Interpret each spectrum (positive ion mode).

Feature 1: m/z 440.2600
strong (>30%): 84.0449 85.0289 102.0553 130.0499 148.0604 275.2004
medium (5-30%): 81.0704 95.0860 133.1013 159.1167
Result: The ion is C23H38NO7+. Class: Carboxylic acids and derivatives. Estimated probability 0.98. Eluted at 4.5 min.
Assigned peaks: m/z 81.0704 C6H9+ | m/z 84.0449 C4H6NO+ | m/z 85.0289 C4H5O2+ | m/z 95.0860 C7H11+ | m/z 102.0553 C4H8NO2+ | m/z 130.0499 C5H8NO3+ | m/z 148.0604 C5H10NO4+ | m/z 275.2004 C18H27O2+ (loss of C5H11NO5)

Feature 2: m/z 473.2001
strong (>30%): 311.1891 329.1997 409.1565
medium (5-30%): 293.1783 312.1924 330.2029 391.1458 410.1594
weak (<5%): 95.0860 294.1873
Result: Unknown. Eluted at 4.6 min.

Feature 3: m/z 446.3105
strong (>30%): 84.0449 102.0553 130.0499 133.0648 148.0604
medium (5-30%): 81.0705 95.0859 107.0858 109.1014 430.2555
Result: Ion C23H44NO7+, likely [M+H]+ of C23H43NO7; structure open. Class: Carboxylic acids and derivatives. Estimated probability 0.92. Eluted at 4.6 min.
Structure candidates for C23H43NO7 [M+H]+, most likely first: CCCCCCCCC(O)C(O)CCCCCCCC(=O)NC(CCC(=O)O)C(=O)O (in silico) (6%) | O=C(O)CCC(NC(=O)CC(O)CCCCCCCCCCCCCCCO)C(=O)O (in silico) (5%) | CCCCCC(OC(=O)CCC(N)C(=O)O)C(O)CCCCCCCCCCC(=O)O (5%) | not listed (84%)
Assigned peaks: m/z 81.0705 C6H9+ | m/z 84.0449 C4H6NO+ | m/z 95.0859 C7H11+ | m/z 102.0553 C4H8NO2+ | m/z 107.0858 C8H11+ | m/z 109.1014 C8H13+ | m/z 130.0499 C5H8NO3+ | m/z 133.0648 C9H9O+ | m/z 148.0604 C5H10NO4+

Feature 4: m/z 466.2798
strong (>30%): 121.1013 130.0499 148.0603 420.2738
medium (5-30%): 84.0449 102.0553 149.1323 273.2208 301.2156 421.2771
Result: The ion is C25H40NO7+. Estimated probability 1.00. Eluted at 4.2 min.
Assigned peaks: m/z 84.0449 C4H6NO+ | m/z 102.0553 C4H8NO2+ | m/z 130.0499 C5H8NO3+ | m/z 148.0603 C5H10NO4+ | m/z 149.1323 C11H17+ | m/z 273.2208 C19H29O+ (loss of C6H11NO6) | m/z 301.2156 C20H29O2+ (loss of C5H11NO5) | m/z 420.2738 C24H38NO5+ (loss of CH2O2)

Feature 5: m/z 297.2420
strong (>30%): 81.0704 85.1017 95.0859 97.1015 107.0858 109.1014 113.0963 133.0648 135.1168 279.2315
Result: The ion is C18H33O3+. Estimated probability 1.00. Eluted at 4.5 min.
Assigned peaks: m/z 81.0704 C6H9+ | m/z 85.1017 C6H13+ | m/z 95.0859 C7H11+ | m/z 97.1015 C7H13+ | m/z 107.0858 C8H11+ (loss of C10H22O3) | m/z 109.1014 C8H13+ (loss of C10H20O3) | m/z 113.0963 C7H13O+ (loss of C11H20O2) | m/z 133.0648 C9H9O+ (loss of C9H24O2) | m/z 279.2315 C18H31O2+ (loss of H2O)

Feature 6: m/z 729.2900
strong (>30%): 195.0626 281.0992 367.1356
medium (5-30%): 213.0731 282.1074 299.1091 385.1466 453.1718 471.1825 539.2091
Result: Ion C32H50NaO17+, likely [M+Na]+ of C32H50O17; structure open. Class: Carboxylic acids and derivatives. Estimated probability 0.97. Eluted at 4.7 min.
Structure candidates for C32H50O17 [M+Na]+, most likely first: CC(O)CC(=O)OC(C)CC(=O)OC(C)CC(=O)OC(C)CC(=O)OC(C)CC(=O)OC(C)CC(=O)OC(C)CC(=O)OC(C)CC(=O)O (in silico) (23%) | not listed (77%)
Assigned peaks: m/z 195.0626 C8H12NaO4+ | m/z 213.0731 C8H14NaO5+ | m/z 281.0992 C12H18NaO6+ | m/z 453.1718 C20H30NaO10+ | m/z 471.1825 C20H32NaO11+ | m/z 539.2091 C24H36NaO12+ (loss of C8H14O5)

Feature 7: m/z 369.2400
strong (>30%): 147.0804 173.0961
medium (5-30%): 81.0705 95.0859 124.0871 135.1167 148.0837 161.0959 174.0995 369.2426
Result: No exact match. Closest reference: a known compound, CC(CCCO)C1CCC2C3C(O)CC4=CC(=O)C=CC4(C)C3CCC12C ([M+H-H2O]+ 355.2632), shifted by +13.9793 (+O -H2). 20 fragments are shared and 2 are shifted. That gives C24H33O3+. The formula is firmer than the structure. Eluted at 4.4 min.
Assigned peaks: m/z 95.0859 C7H11+ | m/z 147.0804 C10H11O+ | m/z 161.0959 C11H13O+ | m/z 173.0961 C12H13O+ (loss of C12H20O2) | m/z 369.2426 C24H33O3+ precursor

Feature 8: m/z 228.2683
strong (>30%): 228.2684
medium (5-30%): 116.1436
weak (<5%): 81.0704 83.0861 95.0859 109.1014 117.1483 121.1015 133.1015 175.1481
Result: The ion is C15H34N+. Class: Organonitrogen compounds. Estimated probability 1.00. Eluted at 4.4 min.
Assigned peaks: m/z 83.0861 C6H11+ (loss of C9H23N) | m/z 116.1436 C7H18N+ (loss of C8H16) | m/z 228.2684 C15H34N+ precursor

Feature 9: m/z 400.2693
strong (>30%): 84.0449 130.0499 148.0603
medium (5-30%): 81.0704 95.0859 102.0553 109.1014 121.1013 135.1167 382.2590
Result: Ion C21H38NO6+, likely [M+H]+ of C21H37NO6; structure open. Class: Carboxylic acids and derivatives. Estimated probability 0.93. Eluted at 4.2 min.
Assigned peaks: m/z 81.0704 C6H9+ | m/z 84.0449 C4H6NO+ | m/z 95.0859 C7H11+ | m/z 102.0553 C4H8NO2+ | m/z 109.1014 C8H13+ | m/z 130.0499 C5H8NO3+ | m/z 148.0603 C5H10NO4+ | m/z 382.2590 C21H36NO5+ (loss of H2O)

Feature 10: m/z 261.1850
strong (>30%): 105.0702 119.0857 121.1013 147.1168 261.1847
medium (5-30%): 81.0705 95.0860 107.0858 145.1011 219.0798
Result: The ion is C17H25O2+. Estimated probability 1.00. Eluted at 4.5 min.
Assigned peaks: m/z 81.0705 C6H9+ (loss of C11H16O2) | m/z 95.0860 C7H11+ (loss of C10H14O2) | m/z 105.0702 C8H9+ (loss of C9H16O2) | m/z 107.0858 C8H11+ (loss of C9H14O2) | m/z 119.0857 C9H11+ (loss of C8H14O2) | m/z 261.1847 C17H25O2+ precursor

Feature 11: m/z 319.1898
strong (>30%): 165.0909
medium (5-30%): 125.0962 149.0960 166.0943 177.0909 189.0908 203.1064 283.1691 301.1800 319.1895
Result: The ion is C19H27O4+. Estimated probability 1.00. Eluted at 4.3 min.
Assigned peaks: m/z 125.0962 C8H13O+ (loss of C11H14O3) | m/z 149.0960 C10H13O+ (loss of C9H14O3) | m/z 165.0909 C10H13O2+ (loss of C9H14O2) | m/z 177.0909 C11H13O2+ (loss of C8H14O2) | m/z 189.0908 C12H13O2+ (loss of C7H14O2) | m/z 203.1064 C13H15O2+ (loss of C6H12O2) | m/z 283.1691 C19H23O2+ (loss of 2 H2O) | m/z 301.1800 C19H25O3+ (loss of H2O) | m/z 319.1895 C19H27O4+ precursor

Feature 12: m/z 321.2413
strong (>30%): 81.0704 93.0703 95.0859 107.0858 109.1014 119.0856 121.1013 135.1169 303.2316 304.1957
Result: Ion C20H33O3+, likely [M+H]+ of C20H32O3; structure open. Estimated probability 0.81. Eluted at 4.7 min.
Assigned peaks: m/z 81.0704 C6H9+ | m/z 93.0703 C7H9+ | m/z 95.0859 C7H11+ | m/z 107.0858 C8H11+ | m/z 109.1014 C8H13+ | m/z 119.0856 C9H11+ | m/z 303.2316 C20H31O2+ (loss of H2O)

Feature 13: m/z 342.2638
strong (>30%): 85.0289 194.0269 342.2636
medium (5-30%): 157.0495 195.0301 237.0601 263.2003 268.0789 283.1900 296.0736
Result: Level 3: CAR 12:1 | C19H35NO4 | [M+H]+. Eluted at 4.3 min.
Assigned peaks: m/z 85.0289 C4H5O2+ | m/z 157.0495 C7H9O4+ (loss of C12H27N) | m/z 263.2003 C17H27O2+ (loss of C2H9NO2) | m/z 283.1900 C16H27O4+ (loss of C3H9N) | m/z 342.2636 C19H36NO4+ precursor

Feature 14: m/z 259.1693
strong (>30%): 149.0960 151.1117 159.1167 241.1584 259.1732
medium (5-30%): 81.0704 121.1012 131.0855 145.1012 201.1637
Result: Not annotated. Eluted at 4.7 min.

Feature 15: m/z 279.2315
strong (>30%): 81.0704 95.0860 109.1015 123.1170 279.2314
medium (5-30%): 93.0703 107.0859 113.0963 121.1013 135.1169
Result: The ion is C18H31O2+. Class: Fatty Acyls. Estimated probability 1.00. Eluted at 4.4 min.
Assigned peaks: m/z 81.0704 C6H9+ (loss of C12H22O2) | m/z 93.0703 C7H9+ (loss of C11H22O2) | m/z 95.0860 C7H11+ (loss of C11H20O2) | m/z 107.0859 C8H11+ (loss of C10H20O2) | m/z 109.1015 C8H13+ (loss of C10H18O2) | m/z 113.0963 C7H13O+ (loss of C11H18O) | m/z 123.1170 C9H15+ (loss of C9H16O2) | m/z 279.2314 C18H31O2+ precursor

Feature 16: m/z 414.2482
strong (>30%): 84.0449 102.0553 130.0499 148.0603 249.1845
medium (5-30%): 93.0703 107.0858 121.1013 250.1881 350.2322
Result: Ion C21H36NO7+, likely [M+H]+ of C21H35NO7; structure open. Class: Carboxylic acids and derivatives. Estimated probability 0.96. Eluted at 4.2 min.
Assigned peaks: m/z 84.0449 C4H6NO+ | m/z 93.0703 C7H9+ | m/z 102.0553 C4H8NO2+ | m/z 107.0858 C8H11+ | m/z 130.0499 C5H8NO3+ | m/z 148.0603 C5H10NO4+ | m/z 249.1845 C16H25O2+ (loss of C5H11NO5) | m/z 350.2322 C20H32NO4+ (loss of CH2O2 + H2O)

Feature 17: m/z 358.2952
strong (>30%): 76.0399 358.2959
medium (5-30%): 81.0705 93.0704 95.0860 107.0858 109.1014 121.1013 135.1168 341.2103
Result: The ion is C20H40NO4+. Class: Carboxylic acids and derivatives. Estimated probability 1.00. Eluted at 4.3 min.
Assigned peaks: m/z 76.0399 C2H6NO2+ | m/z 81.0705 C6H9+ | m/z 93.0704 C7H9+ | m/z 95.0860 C7H11+ | m/z 107.0858 C8H11+ | m/z 109.1014 C8H13+ | m/z 358.2959 C20H40NO4+ precursor

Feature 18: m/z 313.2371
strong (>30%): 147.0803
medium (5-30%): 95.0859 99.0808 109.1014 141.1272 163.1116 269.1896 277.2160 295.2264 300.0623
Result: The ion is C18H33O4+. Estimated probability 1.00. Eluted at 4.2 min.
Assigned peaks: m/z 95.0859 C7H11+ | m/z 99.0808 C6H11O+ | m/z 109.1014 C8H13+ | m/z 141.1272 C9H17O+ (loss of C9H16O3) | m/z 147.0803 C10H11O+ (loss of C8H22O3) | m/z 163.1116 C11H15O+ (loss of C7H18O3) | m/z 277.2160 C18H29O2+ (loss of 2 H2O) | m/z 295.2264 C18H31O3+ (loss of H2O)

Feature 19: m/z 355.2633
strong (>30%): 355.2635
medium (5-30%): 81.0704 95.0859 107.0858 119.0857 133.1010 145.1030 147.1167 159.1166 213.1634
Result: The ion is C24H35O2+. Class: Steroids and steroid derivatives. Estimated probability 1.00. Eluted at 4.3 min.
Assigned peaks: m/z 81.0704 C6H9+ | m/z 95.0859 C7H11+ | m/z 107.0858 C8H11+ | m/z 119.0857 C9H11+ | m/z 213.1634 C16H21+ (loss of C8H14O2) | m/z 355.2635 C24H35O2+ precursor

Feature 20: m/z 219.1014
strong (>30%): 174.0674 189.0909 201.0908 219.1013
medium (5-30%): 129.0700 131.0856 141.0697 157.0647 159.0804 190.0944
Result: The ion is C13H15O3+. Estimated probability 1.00. Eluted at 4.3 min.
Assigned peaks: m/z 129.0700 C10H9+ (loss of C3H6O3) | m/z 131.0856 C10H11+ (loss of C3H4O3) | m/z 141.0697 C11H9+ (loss of C2H6O3) | m/z 157.0647 C11H9O+ (loss of C2H6O2) | m/z 159.0804 C11H11O+ (loss of C2H4O2) | m/z 174.0674 C11H10O2+• | m/z 189.0909 C12H13O2+ (loss of CH2O) | m/z 201.0908 C13H13O2+ (loss of H2O) | m/z 219.1013 C13H15O3+ precursor

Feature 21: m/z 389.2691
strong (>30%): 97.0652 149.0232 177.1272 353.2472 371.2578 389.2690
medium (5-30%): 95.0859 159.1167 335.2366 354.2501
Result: The ion is C24H37O4+. Class: Steroids and steroid derivatives. Estimated probability 1.00. Eluted at 4.6 min.
Assigned peaks: m/z 95.0859 C7H11+ | m/z 97.0652 C6H9O+ | m/z 149.0232 C8H5O3+ | m/z 177.1272 C12H17O+ | m/z 335.2366 C24H31O+ (loss of 3 H2O) | m/z 353.2472 C24H33O2+ (loss of 2 H2O) | m/z 371.2578 C24H35O3+ (loss of H2O) | m/z 389.2690 C24H37O4+ precursor

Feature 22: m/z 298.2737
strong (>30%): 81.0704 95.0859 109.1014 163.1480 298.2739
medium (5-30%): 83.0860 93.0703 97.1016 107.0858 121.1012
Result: The ion is C18H36NO2+. Estimated probability 1.00. Eluted at 4.3 min.
Assigned peaks: m/z 81.0704 C6H9+ | m/z 83.0860 C6H11+ | m/z 93.0703 C7H9+ | m/z 95.0859 C7H11+ | m/z 97.1016 C7H13+ | m/z 107.0858 C8H11+ (loss of C10H25NO2) | m/z 109.1014 C8H13+ (loss of C10H23NO2) | m/z 163.1480 C12H19+ (loss of C6H17NO2) | m/z 298.2739 C18H36NO2+ precursor

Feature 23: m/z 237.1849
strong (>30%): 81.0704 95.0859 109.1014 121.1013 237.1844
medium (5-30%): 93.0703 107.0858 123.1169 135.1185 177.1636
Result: The ion is C15H25O2+. Estimated probability 1.00. Eluted at 4.3 min.
Assigned peaks: m/z 81.0704 C6H9+ (loss of C9H16O2) | m/z 93.0703 C7H9+ (loss of C8H16O2) | m/z 95.0859 C7H11+ (loss of C8H14O2) | m/z 107.0858 C8H11+ (loss of C7H14O2) | m/z 109.1014 C8H13+ (loss of C7H12O2) | m/z 123.1169 C9H15+ (loss of C6H10O2) | m/z 177.1636 C13H21+ (loss of C2H4O2) | m/z 237.1844 C15H25O2+ precursor

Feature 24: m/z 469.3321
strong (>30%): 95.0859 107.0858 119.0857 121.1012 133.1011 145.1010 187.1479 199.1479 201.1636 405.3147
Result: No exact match. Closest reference: a known compound, C=C(C)C1CCC2(C(=O)O)CCC3(C)C(CCC4C5(C)CCC(=O)C(C)(C)C5C(O)CC43C)C12 ([M+H]+ 471.3469), shifted by -2.0157 (-H2). (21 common, 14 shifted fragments) Ion C30H45O4+, neutral C30H44O4. Probably two fewer hydrogens (one more ring or double bond); the site is not known. Treat the relationship as a lead only. Eluted at 4.1 min.
Assigned peaks: m/z 95.0859 C7H11+ | m/z 107.0858 C8H11+ | m/z 119.0857 C9H11+ | m/z 187.1479 C14H19+ | m/z 199.1479 C15H19+ | m/z 201.1636 C15H21+ | m/z 405.3147 C29H41O+ (loss of CH2O2 + H2O)

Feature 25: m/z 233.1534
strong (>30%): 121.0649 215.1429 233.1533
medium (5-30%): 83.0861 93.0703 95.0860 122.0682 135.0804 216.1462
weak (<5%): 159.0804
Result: The ion is C15H21O2+. Estimated probability 1.00. Eluted at 4.4 min.
Assigned peaks: m/z 83.0861 C6H11+ (loss of C9H10O2) | m/z 93.0703 C7H9+ (loss of C8H12O2) | m/z 95.0860 C7H11+ (loss of C8H10O2) | m/z 121.0649 C8H9O+ (loss of C7H12O) | m/z 135.0804 C9H11O+ (loss of C6H10O) | m/z 159.0804 C11H11O+ (loss of C4H10O) | m/z 215.1429 C15H19O+ (loss of H2O) | m/z 233.1533 C15H21O2+ precursor

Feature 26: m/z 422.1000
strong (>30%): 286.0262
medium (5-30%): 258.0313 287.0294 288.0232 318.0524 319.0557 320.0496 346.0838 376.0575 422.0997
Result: O-Des[2-aminoethyl]-O-carboxymethyl dehydroamlodipine, CCOC(=O)c1c(COCC(=O)O)nc(C)c(C(=O)OC)c1-c1ccccc1Cl; C20H20ClNO7, [M+H]+. No standard was run. Class: Benzene and substituted derivatives. Estimated probability 0.90. Eluted at 4.2 min.
Structure candidates for C20H20ClNO7 [M+H]+, most likely first: O-Des[2-aminoethyl]-O-carboxymethyl dehydroamlodipine, CCOC(=O)c1c(COCC(=O)O)nc(C)c(C(=O)OC)c1-c1ccccc1Cl (90%) | not listed (10%)
Assigned peaks: m/z 258.0313 C14H9ClNO2+ (loss of C6H12O5) | m/z 286.0262 C15H9ClNO3+ (loss of C5H12O4) | m/z 318.0524 C16H13ClNO4+ (loss of C4H8O3) | m/z 320.0496 C19H11ClNO2+ (loss of CH10O5) | m/z 346.0838 C18H17ClNO4+ from *Cc1nc(C)c(C(=O)OC)c(-c2ccccc2Cl)c1C(=O)OCC | m/z 376.0575 C18H15ClNO6+ (loss of C2H6O) | m/z 422.0997 C20H21ClNO7+ precursor

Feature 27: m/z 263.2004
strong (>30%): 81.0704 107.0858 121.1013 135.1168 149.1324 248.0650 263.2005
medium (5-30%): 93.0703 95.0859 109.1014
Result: The ion is C17H27O2+. Estimated probability 1.00. Eluted at 4.7 min.
Assigned peaks: m/z 81.0704 C6H9+ (loss of C11H18O2) | m/z 93.0703 C7H9+ (loss of C10H18O2) | m/z 95.0859 C7H11+ (loss of C10H16O2) | m/z 107.0858 C8H11+ (loss of C9H16O2) | m/z 109.1014 C8H13+ (loss of C9H14O2) | m/z 149.1324 C11H17+ (loss of C6H10O2) | m/z 263.2005 C17H27O2+ precursor

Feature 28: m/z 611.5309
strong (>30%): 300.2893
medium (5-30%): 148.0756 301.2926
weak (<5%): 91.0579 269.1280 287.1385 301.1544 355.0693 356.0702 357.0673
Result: Unknown. Eluted at 4.4 min.

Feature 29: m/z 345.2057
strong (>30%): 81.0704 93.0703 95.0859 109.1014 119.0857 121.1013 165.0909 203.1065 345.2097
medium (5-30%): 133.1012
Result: Unassigned. Eluted at 4.7 min.

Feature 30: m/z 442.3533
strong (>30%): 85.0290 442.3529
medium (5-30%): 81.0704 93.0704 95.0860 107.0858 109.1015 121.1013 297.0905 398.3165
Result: Lipid: CAR 18:1;O (C25H47NO5, [M+H]+). The places of the oxygens and of any double bond are not determined. Eluted at 4.6 min.
Assigned peaks: m/z 81.0704 C6H9+ | m/z 85.0290 C4H5O2+ | m/z 93.0704 C7H9+ | m/z 95.0860 C7H11+ | m/z 107.0858 C8H11+ | m/z 109.1015 C8H13+ | m/z 442.3529 C25H48NO5+ precursor

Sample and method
Species named by the depositors: Homo sapiens
Acquired on: Q Exactive
Preparation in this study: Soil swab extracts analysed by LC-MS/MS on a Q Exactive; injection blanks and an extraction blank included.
Material: soil beneath corpse left hip
Health: post rupture
Treatment: corpse decomposition
Time: 10 days since placement
Setting: pine forest
Dataset: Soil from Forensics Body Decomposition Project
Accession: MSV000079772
